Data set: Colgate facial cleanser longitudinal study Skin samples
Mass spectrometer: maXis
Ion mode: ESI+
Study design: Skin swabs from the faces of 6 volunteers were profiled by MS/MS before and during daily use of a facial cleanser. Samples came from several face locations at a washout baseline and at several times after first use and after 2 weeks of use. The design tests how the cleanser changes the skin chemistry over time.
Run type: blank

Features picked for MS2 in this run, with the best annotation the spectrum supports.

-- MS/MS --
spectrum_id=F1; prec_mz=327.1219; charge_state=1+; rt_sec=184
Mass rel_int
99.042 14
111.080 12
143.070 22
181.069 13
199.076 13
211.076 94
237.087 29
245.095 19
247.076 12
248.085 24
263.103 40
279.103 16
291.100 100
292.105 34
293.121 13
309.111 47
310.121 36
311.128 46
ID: The ion is C19H19O5+.
Fragment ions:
  111.080 = C7H11O+
  143.070 = C7H11O3+
  199.076 = C13H11O2+
  211.076 = C14H11O2+
  245.095 = C18H13O+
  247.076 = C17H11O2+
  279.103 = C18H15O3+
  291.100 = C19H15O3+
  309.111 = C19H17O4+

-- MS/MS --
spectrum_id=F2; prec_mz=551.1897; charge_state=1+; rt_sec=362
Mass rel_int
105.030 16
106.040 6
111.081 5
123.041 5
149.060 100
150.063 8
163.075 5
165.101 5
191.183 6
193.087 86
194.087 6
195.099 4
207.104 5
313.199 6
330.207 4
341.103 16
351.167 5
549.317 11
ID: Ion C30H31O10+, likely [M+H]+ of C30H30O10; structure open.
Fragment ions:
  111.081 = C7H11O+
  149.060 = C9H9O2+
  163.075 = C10H11O2+
  193.087 = C11H13O3+
  341.103 = C19H17O6+
Ranked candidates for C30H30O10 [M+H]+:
  0.22 O=C(OCCOCCOC(=O)c1ccccc1C(=O)OCCOCCOC(=O)c1ccccc1)c1ccccc1 (in silico)
  0.78 other

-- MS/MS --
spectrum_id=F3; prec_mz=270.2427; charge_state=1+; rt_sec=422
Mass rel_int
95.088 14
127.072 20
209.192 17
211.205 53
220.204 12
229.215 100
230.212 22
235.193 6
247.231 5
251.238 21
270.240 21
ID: The ion is C16H32NO2+.
Fragment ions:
  211.205 = C14H27O+
  220.204 = C15H26N+
  229.215 = C14H29O2+
  230.212 = C13H28NO2+
  270.240 = C16H32NO2+ precursor

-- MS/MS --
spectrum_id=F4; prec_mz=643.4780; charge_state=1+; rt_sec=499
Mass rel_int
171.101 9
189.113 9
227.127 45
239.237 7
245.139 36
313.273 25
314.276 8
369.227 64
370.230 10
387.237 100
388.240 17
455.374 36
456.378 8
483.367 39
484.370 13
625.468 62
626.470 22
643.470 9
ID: Ion C36H67O9+, likely [M+H]+ of C36H66O9; structure open.
Fragment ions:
  171.101 = C9H15O3+
  189.113 = C9H17O4+
  227.127 = C12H19O4+
  239.237 = C16H31O+
  245.139 = C12H21O5+
  313.273 = C19H37O3+
  369.227 = C20H33O6+
  387.237 = C20H35O7+
  455.374 = C27H51O5+
  483.367 = C28H51O6+
  625.468 = C36H65O8+
  643.470 = C36H67O9+ precursor

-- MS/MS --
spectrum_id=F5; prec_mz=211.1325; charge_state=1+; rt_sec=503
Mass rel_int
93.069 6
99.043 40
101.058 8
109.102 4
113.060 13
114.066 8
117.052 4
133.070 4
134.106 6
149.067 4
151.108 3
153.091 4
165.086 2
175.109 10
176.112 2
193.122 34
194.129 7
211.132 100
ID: The ion is C12H19O3+.
Fragment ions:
  93.069 = C7H9+
  99.043 = C5H7O2+
  101.058 = C5H9O2+
  109.102 = C8H13+
  113.060 = C6H9O2+
  153.091 = C9H13O2+
  193.122 = C12H17O2+
  211.132 = C12H19O3+ precursor

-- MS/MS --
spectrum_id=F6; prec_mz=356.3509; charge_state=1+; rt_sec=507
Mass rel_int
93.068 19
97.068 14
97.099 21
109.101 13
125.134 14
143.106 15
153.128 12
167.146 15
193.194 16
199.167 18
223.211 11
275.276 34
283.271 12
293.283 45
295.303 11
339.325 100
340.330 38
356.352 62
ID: The ion is C22H46NO2+.
Fragment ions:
  109.101 = C8H13+
  143.106 = C8H15O2+
  153.128 = C10H17O+
  193.194 = C14H25+
  293.283 = C20H37O+
  339.325 = C22H43O2+
  356.352 = C22H46NO2+ precursor

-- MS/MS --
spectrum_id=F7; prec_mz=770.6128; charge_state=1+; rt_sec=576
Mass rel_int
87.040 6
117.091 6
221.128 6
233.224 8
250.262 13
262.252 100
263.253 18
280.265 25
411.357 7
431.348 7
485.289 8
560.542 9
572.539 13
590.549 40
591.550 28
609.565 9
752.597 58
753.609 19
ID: Ion C44H84NO9+, likely [M+H]+ of C44H83NO9; structure open.
Fragment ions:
  117.091 = C6H13O2+
  233.224 = C17H29+
  262.252 = C18H32N+
  280.265 = C18H34NO+
  560.542 = C37H70NO2+
  572.539 = C38H70NO2+
  590.549 = C38H72NO3+
  591.550 = C42H71O+
  752.597 = C44H82NO8+
